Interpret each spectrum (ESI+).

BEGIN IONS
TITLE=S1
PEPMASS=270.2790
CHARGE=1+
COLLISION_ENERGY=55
57.071 71 C4H9+
60.045 12 C2H6NO+
69.071 13 C5H9+
71.086 21 C5H11+ (loss of C12H25NO)
81.071 9 C6H9+ (loss of C11H27NO)
88.076 15 C4H10NO+ (loss of C13H26)
91.055 9
102.092 36 C5H12NO+ (loss of C12H24)
105.070 11
119.086 13
121.102 9 C9H13+ (loss of C8H23NO)
145.102 12
157.102 17
158.154 100 C9H20NO+ (loss of C8H16)
159.117 15
171.117 12
213.164 10
270.279 40 C17H36NO+ (precursor)
END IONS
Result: C17H36NO+; most likely C17H35NO as [M+H]+. No structure assigned. tR 12.2 min.
Structure candidates for C17H35NO [M+H]+, most likely first: N-(2-ethylhexyl)-3,5,5-trimethylhexanamide, CCCCC(CC)CNC(=O)CC(C)CC(C)(C)C 0.14; CCCCCCCCNC(=O)CC(C)CC(C)(C)C (in silico) 0.03; something else 0.83

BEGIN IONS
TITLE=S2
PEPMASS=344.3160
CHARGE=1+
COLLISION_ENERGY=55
55.055 3
57.071 12 C4H9+
60.045 4 C2H6NO+
67.055 5 C5H7+
70.066 42 C4H8N+
71.086 6 C5H11+
81.071 5 C6H9+
85.102 4 C6H13+
88.076 85 C4H10NO+
95.086 6 C7H11+
106.087 100 C4H12NO2+
109.101 4
139.003 5
178.078 4
179.086 7
283.263 12 C18H35O2+ (loss of C2H7NO)
304.870 6
326.306 3
END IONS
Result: C20H42NO3+; most likely C20H41NO3 as [M+H]+. No structure assigned. tR 12.3 min.
Structure candidates for C20H41NO3 [M+H]+, most likely first: N,N-bis(2-hydroxyethyl)hexadecanamide, CCCCCCCCCCCCCCCC(=O)N(CCO)CCO 0.28; something else 0.72

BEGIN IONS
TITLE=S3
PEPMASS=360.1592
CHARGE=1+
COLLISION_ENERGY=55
57.071 2
65.948 3
77.009 3
80.937 2
81.071 3
91.055 5 C7H7+
93.070 8 C7H9+
95.086 3
103.055 4 C8H7+
121.065 22 C8H9O+
129.018 14
178.078 36 C14H10+•
179.086 100 C14H11+ (loss of C9H11NO3)
180.089 4
206.832 2
206.842 5
253.976 3
304.879 3
END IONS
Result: Composition C23H22NO3+; not identified further. tR 12.9 min.

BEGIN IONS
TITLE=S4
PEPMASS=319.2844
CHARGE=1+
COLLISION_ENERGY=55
55.055 16 C4H7+
57.071 44 C4H9+
58.074 11
67.055 100 C5H7+
69.071 23 C5H9+
71.086 29 C5H11+
79.055 16 C6H7+
81.071 93 C6H9+
83.086 12 C6H11+
89.060 41
91.055 22 C7H7+
93.070 14 C7H9+
95.086 97 C7H11+
105.070 11 C8H9+
107.086 14 C8H11+
109.102 35 C8H13+
121.101 18 C9H13+ (loss of C9H26O4)
147.080 18
END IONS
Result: C18H39O4+; most likely C18H38O4 as [M+H]+. No structure assigned. tR 12.6 min.

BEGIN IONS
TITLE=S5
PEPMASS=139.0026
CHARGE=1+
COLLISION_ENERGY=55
55.019 9 C3H3O+ (loss of C3O3)
57.936 11
65.999 2
66.006 3
68.998 100 C3HO2+ (loss of C3H2O2)
97.077 2
98.072 4
98.962 2
111.008 19 C5H3O3+ (loss of CO)
116.972 19
121.077 2
END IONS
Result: Composition C6H3O4+; not identified further. tR 12.3 min.

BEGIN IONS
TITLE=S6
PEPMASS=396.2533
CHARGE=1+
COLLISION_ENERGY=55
57.071 4 C4H9+
71.086 3
73.938 3
77.905 3
94.039 2
119.086 3
131.028 2
153.184 2
156.175 5 C10H22N+
174.186 9 C10H24NO+
175.886 3
178.078 48 C14H10+•
179.086 100 C14H11+
180.089 4
200.164 3
204.901 12
304.877 7
END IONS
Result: Composition C25H34NO3+; not identified further. tR 12.5 min.

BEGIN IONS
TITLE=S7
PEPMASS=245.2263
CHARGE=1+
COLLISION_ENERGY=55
67.055 67 C5H7+ (loss of C13H22)
69.071 26 C5H9+ (loss of C13H20)
79.055 45 C6H7+ (loss of C12H22)
81.071 69 C6H9+ (loss of C12H20)
91.055 100 C7H7+ (loss of C11H22)
93.070 86 C7H9+ (loss of C11H20)
95.086 66 C7H11+ (loss of C11H18)
105.070 87 C8H9+ (loss of C10H20)
107.086 44 C8H11+ (loss of C10H18)
109.102 24 C8H13+ (loss of C10H16)
119.086 79 C9H11+ (loss of C9H18)
121.101 43 C9H13+ (loss of C9H16)
133.101 87 C10H13+ (loss of C8H16)
135.117 26 C10H15+ (loss of C8H14)
147.117 51 C11H15+ (loss of C7H14)
161.133 37 C12H17+ (loss of C6H12)
175.148 25 C13H19+ (loss of C5H10)
202.956 30
END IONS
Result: Formula only (level 4): ion C18H29+; adduct uncertain. tR 12.5 min.

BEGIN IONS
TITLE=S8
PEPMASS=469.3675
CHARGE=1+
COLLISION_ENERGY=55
57.071 35 C4H9+
67.055 42 C5H7+
81.071 78 C6H9+
93.070 54 C7H9+
95.086 97 C7H11+
105.070 66 C8H9+
107.086 100 C8H11+
109.101 66 C8H13+
119.086 83 C9H11+
121.102 61 C9H13+
123.117 33 C9H15+
133.101 64 C10H13+
135.117 37 C10H15+
145.101 40 C11H13+
147.117 54 C11H15+
159.117 39 C12H15+
161.133 51 C12H17+
304.881 49
END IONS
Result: C31H49O3+; most likely C31H48O3 as [M+H]+. No structure assigned. tR 12.6 min.

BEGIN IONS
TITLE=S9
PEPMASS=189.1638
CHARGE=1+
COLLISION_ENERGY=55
55.055 49 C4H7+ (loss of C10H14)
67.055 14 C5H7+ (loss of C9H14)
79.055 17 C6H7+ (loss of C8H14)
81.071 31 C6H9+ (loss of C8H12)
91.055 29 C7H7+ (loss of C7H14)
93.070 24 C7H9+ (loss of C7H12)
95.086 58 C7H11+ (loss of C7H10)
97.102 19 C7H13+ (loss of C7H8)
105.070 73 C8H9+ (loss of C6H12)
107.086 40 C8H11+ (loss of C6H10)
119.086 100 C9H11+ (loss of C5H10)
121.101 14 C9H13+ (loss of C5H8)
131.086 16 C10H11+ (loss of C4H10)
133.101 75 C10H13+ (loss of C4H8)
145.101 15 C11H13+ (loss of C3H8)
147.117 34 C11H15+ (loss of C3H6)
161.133 25 C12H17+ (loss of C2H4)
189.164 45 C14H21+ (precursor)
END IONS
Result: Composition C14H21+; not identified further. tR 12.2 min.

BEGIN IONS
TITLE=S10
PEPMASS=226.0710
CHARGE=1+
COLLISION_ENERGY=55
55.055 3
67.055 2
81.071 3
91.055 13 C7H7+ (loss of C3H5NO5)
93.070 22 C7H9+ (loss of C3H3NO5)
95.050 6 C6H7O+ (loss of C4H5NO4)
95.086 2
103.055 16 C8H7+ (loss of C2H5NO5)
121.065 100 C8H9O+ (loss of C2H3NO4)
122.069 4
134.097 3
146.060 4
164.071 15 C9H10NO2+ (loss of CH2O3)
196.113 2
END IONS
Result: Tentative composition C10H12NO5+. tR 12.9 min.

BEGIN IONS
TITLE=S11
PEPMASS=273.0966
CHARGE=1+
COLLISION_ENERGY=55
53.003 2
55.055 2
57.071 14 C4H9+
61.029 18 C2H5O2+
68.998 71 C3HO2+
80.876 2
86.061 2
87.008 9 C3H3O3+ (loss of C9H14O4)
111.008 30 C5H3O3+ (loss of C7H14O4)
129.018 100 C5H5O4+ (loss of C7H12O3)
130.065 2
139.003 40
151.066 2
157.013 5 C6H5O5+ (loss of C6H12O2)
208.860 4
258.853 2
END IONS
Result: Composition C12H17O7+; not identified further. tR 12.4 min.

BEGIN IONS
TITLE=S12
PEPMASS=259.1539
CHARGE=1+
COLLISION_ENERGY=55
57.071 12 C4H9+
68.998 43 C3HO2+ (loss of C10H22O3)
87.008 9 C3H3O3+ (loss of C10H20O2)
129.019 100 C5H5O4+ (loss of C8H18O)
167.073 2
202.878 7
END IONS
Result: C13H23O5+; most likely C13H22O5 as [M+H]+. No structure assigned. tR 12.2 min.
Structure candidates for C13H22O5 [M+H]+, most likely first: dibutyl 3-oxopentanedioate, CCCCOC(=O)CC(=O)CC(=O)OCCCC 0.09; dibutyl 2-acetylpropanedioate, CCCCOC(=O)C(C(C)=O)C(=O)OCCCC 0.05; ditert-butyl 3-oxopentanedioate, CC(C)(C)OC(=O)CC(=O)CC(=O)OC(C)(C)C 0.03; something else 0.83

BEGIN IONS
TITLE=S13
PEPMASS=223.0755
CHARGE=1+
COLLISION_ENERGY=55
79.055 5
83.050 4
91.055 6 C7H7+ (loss of C8H4O2)
93.070 6
95.086 4
97.065 15
109.102 2
132.959 3
149.024 4
152.062 7
155.975 6
165.070 5 C13H9+ (loss of C2H2O2)
167.994 4
180.057 9
181.065 100 C13H9O+ (loss of C2H2O)
182.068 7
195.080 35 C14H11O+ (loss of CO)
223.076 24 C15H11O2+ (precursor)
END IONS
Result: Composition C15H11O2+; not identified further. tR 12.9 min.

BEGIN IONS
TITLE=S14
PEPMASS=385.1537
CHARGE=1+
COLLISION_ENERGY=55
55.055 31 C4H7+
57.071 44 C4H9+
69.071 46 C5H9+
81.046 42
81.071 61 C6H9+
95.086 71 C7H11+
95.972 27
102.092 30
120.058 100 C8H8O+•
151.075 32
178.077 36 C14H10+•
179.085 49 C14H11+
182.105 29
189.911 32
190.041 35
206.833 78
255.255 30
304.877 52
END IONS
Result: C20H27NaO4P+; most likely C20H27O4P as [M+Na]+. No structure assigned. This ion alone may not settle the call. tR 12.7 min.

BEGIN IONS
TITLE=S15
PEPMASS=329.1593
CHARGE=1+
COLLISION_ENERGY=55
57.071 9 C4H9+
61.029 4 C2H5O2+
68.998 30 C3HO2+
87.008 4 C3H3O3+
111.008 27 C5H3O3+
129.018 100 C5H5O4+
139.003 38
157.013 8 C6H5O5+ (loss of C10H20O2)
304.879 5
END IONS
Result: Composition C16H25O7+; not identified further. Class: Carboxylic acids and derivatives. tR 12.4 min.
Structure candidates for C16H26O8 [M+H-H2O]+, most likely first: CCCCCCCCOC(=O)CC(O)(CC(=O)OC(C)=O)C(=O)O 0.10; CCCCOC(=O)CC(O)(CC(=O)OCCCC)C(=O)OC(C)=O 0.09; CCCCOC(=O)CC(O)(CC(=O)OC(C)=O)C(=O)OCCCC 0.09; 3-acetyloxycarbonyl-3-hydroxy-5-octoxy-5-oxopentanoic acid, CCCCCCCCOC(=O)CC(O)(CC(=O)O)C(=O)OC(C)=O 0.05; CCCCC(CC)COC(=O)CC(O)(CC(=O)OC(C)=O)C(=O)O 0.05; something else 0.62

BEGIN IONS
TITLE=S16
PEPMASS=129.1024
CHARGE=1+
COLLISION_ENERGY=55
53.003 8 C3HO+ (loss of C3H12N2)
55.970 4
56.050 4 C3H6N+ (loss of C3H7NO)
58.066 16 C3H8N+ (loss of C3H5NO)
69.071 100 C5H9+ (loss of CH4N2O)
70.030 4 C3H4NO+ (loss of C3H9N)
70.066 22 C4H8N+ (loss of C2H5NO)
70.074 4
72.081 7 C4H10N+ (loss of C2H3NO)
84.081 7 C5H10N+ (loss of CH3NO)
86.061 11 C4H8NO+ (loss of C2H5N)
86.097 17 C5H12N+ (loss of HNCO)
88.076 7 C4H10NO+ (loss of C2H3N)
88.113 69
103.055 5
111.092 16 C6H11N2+ (loss of H2O)
112.076 17 C6H10NO+ (loss of NH3)
129.103 10 C6H13N2O+ (precursor)
END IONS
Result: Composition C6H13N2O+; not identified further. tR 12.8 min.
Structure candidates for C6H12N2O [M+H]+, most likely first: 5-isocyanatopentan-1-amine, NCCCCCN=C=O 0.34; piperidine-1-carboxamide, NC(=O)N1CCCCC1 0.05; 1,3-diazocan-2-one, O=C1NCCCCCN1 0.04; something else 0.57

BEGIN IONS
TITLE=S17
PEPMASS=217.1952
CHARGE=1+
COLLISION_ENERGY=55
67.055 50 C5H7+ (loss of C11H18)
69.071 37 C5H9+ (loss of C11H16)
81.070 46 C6H9+ (loss of C10H16)
91.055 43 C7H7+ (loss of C9H18)
93.070 45 C7H9+ (loss of C9H16)
95.086 74 C7H11+ (loss of C9H14)
105.070 92 C8H9+ (loss of C8H16)
107.086 76 C8H11+ (loss of C8H14)
109.102 64 C8H13+ (loss of C8H12)
119.086 100 C9H11+ (loss of C7H14)
121.102 49 C9H13+ (loss of C7H12)
123.117 30 C9H15+ (loss of C7H10)
129.070 34
133.101 68 C10H13+ (loss of C6H12)
138.995 35
147.117 44 C11H15+ (loss of C5H10)
161.132 55 C12H17+ (loss of C4H8)
177.070 38
END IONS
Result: Composition C16H25+; not identified further. tR 12.2 min.

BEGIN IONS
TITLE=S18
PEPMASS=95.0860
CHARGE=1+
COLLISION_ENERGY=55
50.081 6
54.035 12
55.055 25 C4H7+ (loss of C3H4)
57.072 7
65.039 10 C5H5+ (loss of C2H6)
67.055 95 C5H7+ (loss of C2H4)
68.050 21
72.880 6
80.900 6
81.038 6
93.070 16
95.086 100 C7H11+ (precursor)
END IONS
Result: Composition C7H11+; not identified further. tR 12.6 min.

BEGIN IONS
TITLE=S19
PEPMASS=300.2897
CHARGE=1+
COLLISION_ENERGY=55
55.055 12 C4H7+
57.034 8 C3H5O+
57.071 52 C4H9+
62.061 100 C2H8NO+
67.055 15 C5H7+
69.071 14 C5H9+
71.086 34 C5H11+
81.071 21 C6H9+
83.086 9 C6H11+
85.102 12 C6H13+
95.086 19 C7H11+
97.102 7 C7H13+
105.070 5 C8H9+ (loss of C10H29NO2)
109.102 11 C8H13+ (loss of C10H25NO2)
178.078 7
179.085 8
204.237 14
282.280 8 C18H36NO+ (loss of H2O)
END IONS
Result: Level 3: NAE 16:0 | C18H37NO2 | [M+H]+. tR 12.6 min.

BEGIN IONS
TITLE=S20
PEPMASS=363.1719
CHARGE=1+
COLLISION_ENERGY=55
57.071 41 C4H9+
69.071 10 C5H9+
71.086 10 C5H11+
81.071 12 C6H9+
89.060 16
95.050 73 C6H7O+
95.086 21 C7H11+
121.065 45 C8H9O+
129.018 31
130.022 13
152.062 28 C12H8+•
153.070 36 C12H9+
175.016 22 C6H8O4P+ (loss of C14H20)
179.086 11 C14H11+ (loss of C6H17O4P)
233.037 40 C12H10O3P+ (loss of C8H18O)
251.047 100 C12H12O4P+ (loss of C8H16)
304.873 36
341.236 16
END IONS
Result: C20H28O4P+; most likely C20H27O4P as [M+H]+. No structure assigned. Class: Organic phosphoric acids and derivatives. tR 12.7 min.
Structure candidates for C20H27O4P [M+H]+, most likely first: 2-Ethylhexyl diphenyl phosphate, CCCCC(CC)COP(=O)(Oc1ccccc1)Oc1ccccc1 0.30; 6-methylheptyl diphenyl phosphate, CC(C)CCCCCOP(=O)(Oc1ccccc1)Oc1ccccc1 0.12; CC(C)(C)CC(C)(C)c1ccc(OP(=O)(O)Oc2ccccc2)cc1 0.09; octyl diphenyl phosphate, CCCCCCCCOP(=O)(Oc1ccccc1)Oc1ccccc1 0.07; octan-2-yl diphenyl phosphate, CCCCCCC(C)OP(=O)(Oc1ccccc1)Oc1ccccc1 0.06; something else 0.36

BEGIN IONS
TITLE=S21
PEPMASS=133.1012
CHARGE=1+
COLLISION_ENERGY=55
65.039 3
79.055 5 C6H7+ (loss of C4H6)
91.055 100 C7H7+ (loss of C3H6)
95.049 3
103.055 3
104.063 21 C8H8+•
105.070 20 C8H9+ (loss of C2H4)
133.101 10 C10H13+ (precursor)
END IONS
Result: Composition C10H13+; not identified further. tR 12.4 min.

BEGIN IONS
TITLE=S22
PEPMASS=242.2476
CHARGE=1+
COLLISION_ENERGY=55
55.055 60 C4H7+ (loss of C11H25NO)
56.050 14 C3H6N+ (loss of C12H26O)
57.071 28 C4H9+ (loss of C11H23NO)
67.055 74 C5H7+ (loss of C10H25NO)
69.071 60 C5H9+ (loss of C10H23NO)
70.066 9 C4H8N+ (loss of C11H24O)
71.050 12 C4H7O+ (loss of C11H25N)
79.055 13 C6H7+ (loss of C9H25NO)
81.071 96 C6H9+ (loss of C9H23NO)
83.086 28 C6H11+ (loss of C9H21NO)
88.076 11 C4H10NO+ (loss of C11H22)
93.070 13 C7H9+ (loss of C8H23NO)
95.086 100 C7H11+ (loss of C8H21NO)
97.101 13 C7H13+ (loss of C8H19NO)
109.102 36 C8H13+ (loss of C7H19NO)
113.024 11
207.200 18
242.248 49 C15H32NO+ (precursor)
END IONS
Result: C15H32NO+; most likely C15H31NO as [M+H]+. No structure assigned. tR 12.4 min.

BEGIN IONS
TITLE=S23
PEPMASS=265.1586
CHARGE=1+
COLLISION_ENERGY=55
55.055 7 C4H7+
67.055 5 C5H7+ (loss of C14H14O)
69.071 6 C5H9+ (loss of C14H12O)
81.071 6 C6H9+ (loss of C13H12O)
91.055 35 C7H7+ (loss of C12H14O)
95.086 5 C7H11+ (loss of C12H10O)
105.070 6 C8H9+ (loss of C11H12O)
107.086 4
115.054 3
116.062 14 C9H8+•
129.070 13 C10H9+ (loss of C9H12O)
131.086 77 C10H11+ (loss of C9H10O)
132.089 4
133.065 15 C9H9O+ (loss of C10H12)
159.081 100 C11H11O+ (loss of C8H10)
160.084 4
203.144 3
219.175 7
END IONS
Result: C19H21O+; most likely C19H20O as [M+H]+. No structure assigned. tR 12.4 min.

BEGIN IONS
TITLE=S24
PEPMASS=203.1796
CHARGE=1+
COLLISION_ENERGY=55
67.055 22 C5H7+ (loss of C10H16)
69.071 16 C5H9+ (loss of C10H14)
81.070 25 C6H9+ (loss of C9H14)
91.055 18 C7H7+ (loss of C8H16)
93.070 21 C7H9+ (loss of C8H14)
95.086 86 C7H11+ (loss of C8H12)
105.070 66 C8H9+ (loss of C7H14)
107.086 24 C8H11+ (loss of C7H12)
109.102 30 C8H13+ (loss of C7H10)
119.086 100 C9H11+ (loss of C6H12)
121.101 16 C9H13+ (loss of C6H10)
133.101 78 C10H13+ (loss of C5H10)
145.101 22 C11H13+ (loss of C4H10)
147.117 80 C11H15+ (loss of C4H8)
159.117 15 C12H15+ (loss of C3H8)
161.133 27 C12H17+ (loss of C3H6)
175.148 14 C13H19+ (loss of C2H4)
203.180 27 C15H23+ (precursor)
END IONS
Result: Composition C15H23+; not identified further. tR 12.2 min.

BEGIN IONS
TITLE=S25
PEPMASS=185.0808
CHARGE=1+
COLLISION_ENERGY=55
57.071 12 C4H9+ (loss of C5H4O4)
68.998 100 C3HO2+ (loss of C6H12O2)
69.071 2
70.066 2
84.960 4
87.008 11 C3H3O3+ (loss of C6H10O)
98.962 3
114.957 3
116.972 14
117.980 5
129.018 22 C5H5O4+ (loss of C4H8)
139.988 4
END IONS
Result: Composition C9H13O4+; not identified further. tR 12.3 min.

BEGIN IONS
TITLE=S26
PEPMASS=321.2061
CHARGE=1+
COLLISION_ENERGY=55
55.055 10 C4H7+
65.974 5
67.055 33 C5H7+
69.071 7 C5H9+
79.055 21 C6H7+
81.071 100 C6H9+
83.050 7 C5H7O+
91.055 8 C7H7+
93.070 26 C7H9+
95.050 8 C6H7O+
95.086 54 C7H11+
105.070 5 C8H9+
107.086 5 C8H11+
143.920 5
304.864 8
304.882 8
END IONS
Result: Composition C19H29O4+; not identified further. tR 12.9 min.

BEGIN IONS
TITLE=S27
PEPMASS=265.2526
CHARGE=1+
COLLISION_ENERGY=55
55.055 72 C4H7+
57.071 23 C4H9+
67.055 72 C5H7+ (loss of C13H26O)
69.071 100 C5H9+ (loss of C13H24O)
71.086 12 C5H11+ (loss of C13H22O)
79.055 39 C6H7+ (loss of C12H26O)
81.071 70 C6H9+ (loss of C12H24O)
83.086 60 C6H11+ (loss of C12H22O)
93.070 54 C7H9+ (loss of C11H24O)
95.086 72 C7H11+ (loss of C11H22O)
97.065 21 C6H9O+ (loss of C12H24)
97.102 28 C7H13+ (loss of C11H20O)
107.086 27 C8H11+ (loss of C10H22O)
109.102 26 C8H13+ (loss of C10H20O)
111.081 9 C7H11O+ (loss of C11H22)
121.102 43 C9H13+ (loss of C9H20O)
135.117 25 C10H15+ (loss of C8H18O)
149.133 9 C11H17+ (loss of C7H16O)
END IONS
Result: Composition C18H33O+; not identified further. tR 12.6 min.

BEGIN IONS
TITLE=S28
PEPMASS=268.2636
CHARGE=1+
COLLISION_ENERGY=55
55.055 24 C4H7+
57.071 23 C4H9+
58.066 20 C3H8N+
67.055 23 C5H7+
69.071 25 C5H9+ (loss of C12H25NO)
71.086 8 C5H11+ (loss of C12H23NO)
79.055 11 C6H7+ (loss of C11H27NO)
81.071 20 C6H9+ (loss of C11H25NO)
83.086 11 C6H11+ (loss of C11H23NO)
86.061 100 C4H8NO+ (loss of C13H26)
95.086 21 C7H11+ (loss of C10H23NO)
99.068 10
109.102 9 C8H13+ (loss of C9H21NO)
111.008 13
139.003 15
204.099 15
240.269 23 C16H34N+ (loss of CO)
268.264 14 C17H34NO+ (precursor)
END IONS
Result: Composition C17H34NO+; not identified further. tR 12.6 min.

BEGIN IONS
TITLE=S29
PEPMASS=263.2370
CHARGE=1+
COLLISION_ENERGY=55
55.055 15 C4H7+
67.055 81 C5H7+ (loss of C13H24O)
69.071 15 C5H9+ (loss of C13H22O)
79.055 27 C6H7+ (loss of C12H24O)
81.071 100 C6H9+ (loss of C12H22O)
83.086 14 C6H11+ (loss of C12H20O)
91.055 21 C7H7+ (loss of C11H24O)
93.070 24 C7H9+ (loss of C11H22O)
95.086 78 C7H11+ (loss of C11H20O)
105.070 15 C8H9+ (loss of C10H22O)
107.086 13 C8H11+ (loss of C10H20O)
109.102 28 C8H13+ (loss of C10H18O)
119.086 19 C9H11+ (loss of C9H20O)
121.101 13 C9H13+ (loss of C9H18O)
133.101 18 C10H13+ (loss of C8H18O)
165.070 22
179.086 35
180.089 18
END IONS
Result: Composition C18H31O+; not identified further. tR 12.8 min.

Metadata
Organism or sample type: Bacteroides thetaiotaomicron
Mass spectrometer: Thermo Q-Exactive HF
This injection: treatment: 13C-labelled inulin tracer; time: 24 h; method: Fmoc-derivatization-LC-HRMS; material: microbial cells; strain: ATCC 29148; sample source: Bacteroides thetaiotaomicron cells
Study: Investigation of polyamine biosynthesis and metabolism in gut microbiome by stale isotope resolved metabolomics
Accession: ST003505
